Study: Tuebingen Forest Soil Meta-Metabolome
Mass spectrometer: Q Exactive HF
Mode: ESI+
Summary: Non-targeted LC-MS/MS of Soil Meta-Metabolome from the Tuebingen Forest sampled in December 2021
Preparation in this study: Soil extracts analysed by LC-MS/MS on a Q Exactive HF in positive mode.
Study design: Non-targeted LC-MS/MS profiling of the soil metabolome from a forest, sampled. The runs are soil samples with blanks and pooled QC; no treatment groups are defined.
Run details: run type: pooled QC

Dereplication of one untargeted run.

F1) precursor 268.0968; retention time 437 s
+++ (>40%):
268.0965 [C16H14NO3+ (precursor)]
++ (10-40%):
212.1068 [C14H14NO+]
+ (<10%):
240.1017 [C15H14NO2+],213.1103,196.1121,185.1157,184.1120 [C13H14N+],67.0220
-> Composition C16H14NO3+; not identified further. Likely class: Coumarins and derivatives.

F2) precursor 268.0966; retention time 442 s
+++ (>40%):
268.0966 [C16H14NO3+ (precursor)]
++ (10-40%):
212.1069 [C14H14NO+]
+ (<10%):
240.1022 [C15H14NO2+],213.1104,185.1154,184.1121 [C13H14N+],67.0220
-> Composition C16H14NO3+; not identified further. Likely class: Coumarins and derivatives.
Structure candidates for C16H15NO4 [M+H-H2O]+, most likely first: Coumarin 343, O=C(O)c1cc2cc3c4c(c2oc1=O)CCCN4CCC3 (0.30); none of these (0.70)

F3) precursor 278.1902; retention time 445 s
+++ (>40%):
278.1903 [C20H24N+ (precursor)],233.1323 [C18H17+],117.0701 [C9H9+],105.0703 [C8H9+],91.0547 [C7H7+]
++ (10-40%):
234.1351,218.1087 [C17H14+•],205.1014 [C16H13+],204.0442,191.0857 [C15H11+],156.0110,155.0857 [C12H11+],124.0866,84.0813 [C5H10N+],80.9481
+ (<10%):
129.0699 [C10H9+],108.0447,58.0657 [C3H8N+]
-> Composition C20H24N+; not identified further. Likely class: Dibenzocycloheptenes.

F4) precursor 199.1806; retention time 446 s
+++ (>40%):
74.0970 [C4H12N+]
++ (10-40%):
199.1807 [C11H23N2O+ (precursor)],100.0762 [C5H10NO+]
+ (<10%):
158.0027,146.9610,131.9739,128.9507,125.0025,115.9793,106.9921,95.0857,83.0861 [C6H11+],75.1004,72.0449 [C3H6NO+],69.0704 [C5H9+],57.0704,57.0342 [C3H5O+],55.0549
-> Likely formula C11H22N2O ([M+H]+, ion C11H23N2O+). Likely class: Organic carbonic acids and derivatives.
Structure candidates for C11H22N2O [M+H]+, most likely first: 3-cyclohexyl-1,1-diethylurea, CCN(CC)C(=O)NC1CCCCC1 (0.20); none of these (0.80)

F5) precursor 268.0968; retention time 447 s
+++ (>40%):
268.0967 [C16H14NO3+ (precursor)]
++ (10-40%):
212.1069 [C14H14NO+]
+ (<10%):
240.1017 [C15H14NO2+],213.1104,196.1120,185.1158,184.1121 [C13H14N+],67.0220
-> Composition C16H14NO3+; not identified further. Likely class: Coumarins and derivatives.

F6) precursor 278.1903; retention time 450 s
+++ (>40%):
278.1902 [C20H24N+ (precursor)],233.1326 [C18H17+],117.0701 [C9H9+],105.0703 [C8H9+],91.0546 [C7H7+]
++ (10-40%):
234.1360,218.1096 [C17H14+•],205.1020 [C16H13+],204.0436,191.0856 [C15H11+],156.0113,155.0856 [C12H11+],124.0872,108.0445,84.0812 [C5H10N+],80.9482
+ (<10%):
220.2165,58.0657 [C3H8N+]
-> Composition C20H24N+; not identified further.

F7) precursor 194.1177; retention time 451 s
+++ (>40%):
194.1175 [C11H16NO2+ (precursor)],135.0441 [C8H7O2+]
++ (10-40%):
141.9703,136.0473,109.9591,58.0658 [C3H8N+]
+ (<10%):
170.9726,149.9616,131.9507,113.9645,109.1011,107.0494 [C7H7O+],95.0854 [C7H11+],89.0600,82.9335,81.0702 [C6H9+],70.0660,57.0705 [C4H9+]
-> Composition C11H16NO2+; not identified further.

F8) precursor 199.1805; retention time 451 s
+++ (>40%):
74.0970 [C4H12N+]
++ (10-40%):
199.1804 [C11H23N2O+ (precursor)],100.0760 [C5H10NO+]
+ (<10%):
194.9428,172.0949,146.9616,135.9450,128.9507,125.0026,117.1021,106.9922,83.0861 [C6H11+],75.1004,72.0449 [C3H6NO+],69.0704 [C5H9+],57.0707,57.0342 [C3H5O+],55.0551
-> Likely formula C11H22N2O ([M+H]+, ion C11H23N2O+). Likely class: Organic carbonic acids and derivatives.
Structure candidates for C11H22N2O [M+H]+, most likely first: 3-cyclohexyl-1,1-diethylurea, CCN(CC)C(=O)NC1CCCCC1 (0.45); none of these (0.55)

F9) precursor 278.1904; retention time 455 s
+++ (>40%):
278.1902 [C20H24N+ (precursor)],233.1327 [C18H17+],117.0701 [C9H9+],105.0702 [C8H9+],91.0547 [C7H7+]
++ (10-40%):
234.1353,218.1092 [C17H14+•],205.1010 [C16H13+],204.0434,191.0859 [C15H11+],179.0851 [C14H11+],156.0115,155.0857 [C12H11+],124.0868,84.0813 [C5H10N+],80.9484,58.0657 [C3H8N+]
+ (<10%):
108.0448
-> Composition C20H24N+; not identified further. Likely class: Dibenzocycloheptenes.

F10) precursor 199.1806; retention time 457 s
+++ (>40%):
74.0970 [C4H12N+]
++ (10-40%):
199.1803 [C11H23N2O+ (precursor)],100.0761 [C5H10NO+]
+ (<10%):
176.0135,155.9745,146.9616,135.9448,128.9507,125.0028,106.9919,95.0497,83.0858 [C6H11+],75.1002,72.0449 [C3H6NO+],69.0703,57.0341 [C3H5O+],55.9351,55.0549
-> Likely formula C11H22N2O ([M+H]+, ion C11H23N2O+). Likely class: Organic carbonic acids and derivatives.
Structure candidates for C11H22N2O [M+H]+, most likely first: 3-cyclohexyl-1,1-diethylurea, CCN(CC)C(=O)NC1CCCCC1 (0.45); none of these (0.55)

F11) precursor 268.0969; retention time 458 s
+++ (>40%):
268.0967 [C16H14NO3+ (precursor)]
++ (10-40%):
212.1070 [C14H14NO+]
+ (<10%):
240.1023 [C15H14NO2+],224.8328,214.1122,213.1101,212.1303,185.1150,184.1121 [C13H14N+],156.0119,109.1012,80.9482,74.0969,67.0263,67.0221
-> Composition C16H14NO3+; not identified further. Likely class: Coumarins and derivatives. May be an in-source fragment.

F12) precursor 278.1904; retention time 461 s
+++ (>40%):
278.1899 [C20H24N+ (precursor)],233.1322 [C18H17+],117.0701 [C9H9+],105.0702 [C8H9+],91.0547 [C7H7+]
++ (10-40%):
234.1348,220.2146,218.1089 [C17H14+•],205.1007 [C16H13+],204.0441,191.0853 [C15H11+],156.0112,155.0858 [C12H11+],124.0872,108.0447,84.0812 [C5H10N+],80.9483
+ (<10%):
58.0660 [C3H8N+]
-> Composition C20H24N+; not identified further. Likely class: Dibenzocycloheptenes.

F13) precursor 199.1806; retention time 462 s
+++ (>40%):
74.0970 [C4H12N+]
++ (10-40%):
199.1805 [C11H23N2O+ (precursor)],100.0761 [C5H10NO+]
+ (<10%):
158.0026,155.9743,146.9609,131.9745,128.9507,125.0025,117.1022,115.9790,106.9920,101.0786,83.0858 [C6H11+],75.1004,72.0448 [C3H6NO+],57.0340 [C3H5O+],55.9350
-> Likely formula C11H22N2O ([M+H]+, ion C11H23N2O+). Likely class: Organic carbonic acids and derivatives.
Structure candidates for C11H22N2O [M+H]+, most likely first: 3-cyclohexyl-1,1-diethylurea, CCN(CC)C(=O)NC1CCCCC1 (0.45); none of these (0.55)

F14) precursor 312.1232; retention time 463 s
+++ (>40%):
268.0967 [C16H14NO3+]
++ (10-40%):
286.1072 [C16H16NO4+],269.1000
+ (<10%):
284.0912,266.0808 [C16H12NO3+],212.1068
-> Likely formula C18H17NO4 ([M+H]+, ion C18H18NO4+).
Structure candidates for C18H17NO4 [M+H]+, most likely first: C=COC(=O)c1cc2cc3c4c(c2oc1=O)CCCN4CCC3 (in silico) (0.10); none of these (0.90)

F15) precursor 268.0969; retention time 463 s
+++ (>40%):
268.0967 [C16H14NO3+ (precursor)]
++ (10-40%):
212.1069 [C14H14NO+]
+ (<10%):
240.1007,213.1102,212.0833,185.1156,184.1122 [C13H14N+],143.0849,121.1020,109.1011,95.0859,81.0702 [C6H9+],74.0968,67.0258,67.0223
-> Composition C16H14NO3+; not identified further. Likely class: Coumarins and derivatives. May be an in-source fragment.

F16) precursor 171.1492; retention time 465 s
+++ (>40%):
171.1491 [C9H19N2O+ (precursor)],89.0714 [C3H9N2O+],72.0450 [C3H6NO+],57.0342 [C3H5O+]
++ (10-40%):
150.0140,149.9405,146.0812,132.0808,131.9297,122.0194,90.9037,83.0860 [C6H11+]
+ (<10%):
159.1044,148.9767,118.0652,97.0079,88.9528,55.0550 [C4H7+]
-> Likely formula C9H18N2O ([M+H]+, ion C9H19N2O+).

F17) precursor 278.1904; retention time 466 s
+++ (>40%):
278.1897 [C20H24N+ (precursor)],233.1324 [C18H17+],117.0702 [C9H9+],105.0702 [C8H9+],91.0547 [C7H7+]
++ (10-40%):
234.1356,220.2271,218.1088 [C17H14+•],205.1013 [C16H13+],204.0437,191.0856 [C15H11+],179.0853 [C14H11+],156.0110,155.0854 [C12H11+],124.0868,84.0812 [C5H10N+],80.9482,58.0658 [C3H8N+]
-> Composition C20H24N+; not identified further. Likely class: Dibenzocycloheptenes.

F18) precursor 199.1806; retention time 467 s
+++ (>40%):
74.0970 [C4H12N+]
++ (10-40%):
199.1803 [C11H23N2O+ (precursor)],100.0762 [C5H10NO+]
+ (<10%):
176.0140,173.1327,146.9614,135.9452,131.9751,128.9511,125.0025,119.0857,117.1029,106.9921,95.0497 [C6H7O+],83.0860 [C6H11+],75.1003,72.0450 [C3H6NO+],57.0343 [C3H5O+]
-> Likely formula C11H22N2O ([M+H]+, ion C11H23N2O+). Likely class: Organic carbonic acids and derivatives.
Structure candidates for C11H22N2O [M+H]+, most likely first: 3-cyclohexyl-1,1-diethylurea, CCN(CC)C(=O)NC1CCCCC1 (0.45); none of these (0.55)

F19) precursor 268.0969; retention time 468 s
+++ (>40%):
268.0965 [C16H14NO3+ (precursor)]
++ (10-40%):
212.1066 [C14H14NO+]
+ (<10%):
240.1022 [C15H14NO2+],213.1091,185.1150,184.1121 [C13H14N+],107.0860,95.0859,93.0705 [C7H9+],85.1012,81.0704,80.9485,74.0968,71.0860,69.0706,67.0258,67.0222,57.0703
-> Composition C16H14NO3+; not identified further. Likely class: Coumarins and derivatives. May be an in-source fragment.

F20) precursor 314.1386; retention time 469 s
+++ (>40%):
268.0966 [C16H14NO3+]
++ (10-40%):
286.1072 [C16H16NO4+],269.0999
+ (<10%):
287.1110,270.1017,212.1071
-> Composition C18H20NO4+; not identified further. Likely class: Coumarins and derivatives.

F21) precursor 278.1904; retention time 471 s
+++ (>40%):
278.1898 [C20H24N+ (precursor)],233.1323 [C18H17+],117.0701 [C9H9+],105.0702 [C8H9+],91.0547 [C7H7+]
++ (10-40%):
234.1358,218.1091 [C17H14+•],205.1012 [C16H13+],204.0441,191.0850 [C15H11+],156.0113,155.0855 [C12H11+],124.0870,84.0812 [C5H10N+],80.9485
+ (<10%):
108.0448,106.0731,58.0658 [C3H8N+]
-> Composition C20H24N+; not identified further.

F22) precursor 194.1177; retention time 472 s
+++ (>40%):
194.1175 [C11H16NO2+ (precursor)],135.0441 [C8H7O2+]
++ (10-40%):
167.0702,149.0601 [C9H9O2+],141.9701,109.9587,95.0496 [C6H7O+],58.0658 [C3H8N+]
+ (<10%):
170.9732,149.9616,136.0474,131.9506,123.0806 [C8H11O+],121.0283,113.9639,95.0857 [C7H11+],89.0602,81.0704
-> Composition C11H16NO2+; not identified further.

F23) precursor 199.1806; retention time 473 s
+++ (>40%):
74.0970 [C4H12N+]
++ (10-40%):
199.1802 [C11H23N2O+ (precursor)],100.0761 [C5H10NO+]
+ (<10%):
176.0140,158.0023,146.9610,135.9455,131.9741,128.9504,125.0028,117.1024,106.9920,83.0860 [C6H11+],75.1003,72.0448 [C3H6NO+],57.0705,57.0342,55.9351
-> Likely formula C11H22N2O ([M+H]+, ion C11H23N2O+).
Structure candidates for C11H22N2O [M+H]+, most likely first: 3-cyclohexyl-1,1-diethylurea, CCN(CC)C(=O)NC1CCCCC1 (0.45); none of these (0.55)

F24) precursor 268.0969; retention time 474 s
+++ (>40%):
268.0966 [C16H14NO3+ (precursor)]
++ (10-40%):
212.1069 [C14H14NO+]
+ (<10%):
240.1025 [C15H14NO2+],213.1101,184.1125 [C13H14N+],149.0960,109.1010,95.0861,93.0703 [C7H9+],85.0651,81.0706 [C6H9+],80.9483,74.0971,69.0703,57.0705,55.0550 [C4H7+]
-> Composition C16H14NO3+; not identified further. Likely class: Coumarins and derivatives.

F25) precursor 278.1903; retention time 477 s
+++ (>40%):
278.1896 [C20H24N+ (precursor)],233.1320 [C18H17+],117.0701 [C9H9+],105.0702 [C8H9+],91.0546 [C7H7+]
++ (10-40%):
234.1355,219.0943,218.1089 [C17H14+•],205.1009 [C16H13+],204.0430,191.0853 [C15H11+],179.0844,156.0111,155.0858 [C12H11+],84.0810 [C5H10N+],82.9451,80.9482,58.0656 [C3H8N+]
-> Composition C20H24N+; not identified further. Likely class: Dibenzocycloheptenes.

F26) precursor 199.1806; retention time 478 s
+++ (>40%):
74.0970 [C4H12N+]
++ (10-40%):
199.1804 [C11H23N2O+ (precursor)],100.0761 [C5H10NO+]
+ (<10%):
176.0116,158.0027,155.9756,146.9613,131.9736,128.9507,125.0023,106.9920,83.0859 [C6H11+],75.1002,72.8776,72.0449,69.0705,57.0704,57.0341 [C3H5O+]
-> Likely formula C11H22N2O ([M+H]+, ion C11H23N2O+). Likely class: Organic carbonic acids and derivatives.
Structure candidates for C11H22N2O [M+H]+, most likely first: 3-cyclohexyl-1,1-diethylurea, CCN(CC)C(=O)NC1CCCCC1 (0.45); none of these (0.55)

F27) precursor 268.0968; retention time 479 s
+++ (>40%):
268.0967 [C16H14NO3+ (precursor)]
++ (10-40%):
212.1072 [C14H14NO+]
+ (<10%):
240.1031 [C15H14NO2+],223.0717,221.9747,221.7623,213.1107,184.1120 [C13H14N+],136.0613,133.1014,123.1171,109.1016,95.0858,81.0701 [C6H9+],74.0970,67.0260,67.0224
-> Composition C16H14NO3+; not identified further. Likely class: Coumarins and derivatives. May be an in-source fragment.

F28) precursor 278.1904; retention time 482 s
+++ (>40%):
278.1903 [C20H24N+ (precursor)],233.1323 [C18H17+],117.0702 [C9H9+],105.0702 [C8H9+],91.0546 [C7H7+]
++ (10-40%):
234.1353,218.1089 [C17H14+•],205.1002,204.0438,191.0856 [C15H11+],156.0108,155.0852 [C12H11+],124.0870,84.0813 [C5H10N+],80.9484,58.0656 [C3H8N+]
+ (<10%):
129.0698 [C10H9+],108.0446
-> Composition C20H24N+; not identified further. Likely class: Dibenzocycloheptenes.

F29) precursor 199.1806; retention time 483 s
+++ (>40%):
74.0970 [C4H12N+]
++ (10-40%):
199.1804 [C11H23N2O+ (precursor)],100.0760 [C5H10NO+]
+ (<10%):
194.9424,158.0028,155.9741,146.9611,135.9457,128.9507,125.0026,106.9924,101.0792,83.0860 [C6H11+],75.1003,72.0450 [C3H6NO+],69.0704,55.9351,55.0549
-> Likely formula C11H22N2O ([M+H]+, ion C11H23N2O+). Likely class: Organic carbonic acids and derivatives.
Structure candidates for C11H22N2O [M+H]+, most likely first: 3-cyclohexyl-1,1-diethylurea, CCN(CC)C(=O)NC1CCCCC1 (0.20); none of these (0.80)
